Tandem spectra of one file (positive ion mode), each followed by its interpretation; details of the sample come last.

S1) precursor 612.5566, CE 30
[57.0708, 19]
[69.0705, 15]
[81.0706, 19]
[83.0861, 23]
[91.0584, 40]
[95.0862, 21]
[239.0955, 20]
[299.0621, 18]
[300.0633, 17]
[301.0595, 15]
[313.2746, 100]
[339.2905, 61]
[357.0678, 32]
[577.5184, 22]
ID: Ion C37H74NO5+, likely [M+NH4]+ of C37H70O5; structure open. RT = 2320 s.
Annotated peaks: 57.0708 C4H9+ | 69.0705 C5H9+ | 81.0706 C6H9+ | 83.0861 C6H11+ | 95.0862 C7H11+ | 313.2746 C19H37O3+ | 339.2905 C21H39O3+

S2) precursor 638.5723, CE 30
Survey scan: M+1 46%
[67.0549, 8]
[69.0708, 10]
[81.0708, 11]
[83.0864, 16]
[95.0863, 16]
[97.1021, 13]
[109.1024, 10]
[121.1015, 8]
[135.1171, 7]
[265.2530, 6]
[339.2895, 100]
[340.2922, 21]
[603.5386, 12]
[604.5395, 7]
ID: DG 18:1_18:1, C39H72O5, [M+NH4]+; diacylglycerol by its class-specific fragments. RT = 2338 s.
Annotated peaks: 67.0549 C5H7+ | 69.0708 C5H9+ | 81.0708 C6H9+ | 83.0864 C6H11+ | 95.0863 C7H11+ | 97.1021 C7H13+ | 109.1024 C8H13+ | 121.1015 C9H13+ | 135.1171 C10H15+ | 265.2530 C18H33O+ | 339.2895 C21H39O3+

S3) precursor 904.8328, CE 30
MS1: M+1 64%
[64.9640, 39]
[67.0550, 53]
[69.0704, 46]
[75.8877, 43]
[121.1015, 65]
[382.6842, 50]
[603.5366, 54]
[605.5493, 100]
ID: Level 3: TG 54:2 | C57H106O6 | [M+NH4]+. RT = 2919 s.
Annotated peaks: 67.0550 C5H7+ | 69.0704 C5H9+ | 121.1015 C9H13+ | 603.5366 C39H71O4+

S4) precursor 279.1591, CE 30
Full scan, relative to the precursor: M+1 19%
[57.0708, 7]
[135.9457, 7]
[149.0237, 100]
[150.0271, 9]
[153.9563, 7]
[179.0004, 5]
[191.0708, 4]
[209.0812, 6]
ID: Ion C16H23O4+, likely [M+H]+ of C16H22O4; structure open. Class: Benzene and substituted derivatives. RT = 3387 s.
Possible structures for C16H22O4 [M+H]+ (probability): Dibutyl phthalate, CCCCOC(=O)c1ccccc1C(=O)OCCCC 0.30 | Diisobutyl phthalate, CC(C)COC(=O)c1ccccc1C(=O)OCC(C)C 0.09 | none of these 0.61
Annotated peaks: 57.0708 C4H9+ | 149.0237 C8H5O3+ | 191.0708 C11H11O3+ (C5H12O lost) | 209.0812 C11H13O4+ (C5H10 lost)

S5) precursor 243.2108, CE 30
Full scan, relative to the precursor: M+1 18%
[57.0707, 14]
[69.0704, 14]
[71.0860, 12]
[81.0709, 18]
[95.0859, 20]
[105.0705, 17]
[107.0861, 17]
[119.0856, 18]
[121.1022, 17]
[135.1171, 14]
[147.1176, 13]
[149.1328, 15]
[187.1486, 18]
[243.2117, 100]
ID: Ion formula C18H27+; adduct and structure open. RT = 3591 s.
Annotated peaks: 57.0707 C4H9+ | 69.0704 C5H9+ | 71.0860 C5H11+ | 81.0709 C6H9+ | 95.0859 C7H11+ | 105.0705 C8H9+ | 107.0861 C8H11+ | 119.0856 C9H11+ | 121.1022 C9H13+ | 135.1171 C10H15+ | 147.1176 C11H15+ (C7H12 lost) | 149.1328 C11H17+ (C7H10 lost) | 187.1486 C14H19+ (C4H8 lost) | 243.2117 precursor

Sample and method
Source given for the study: Reticulitermes speratus
Acquired on: Q Exactive
This injection: organism: Reticulitermes speratus; tissue: King food; isolate: KF_MT548
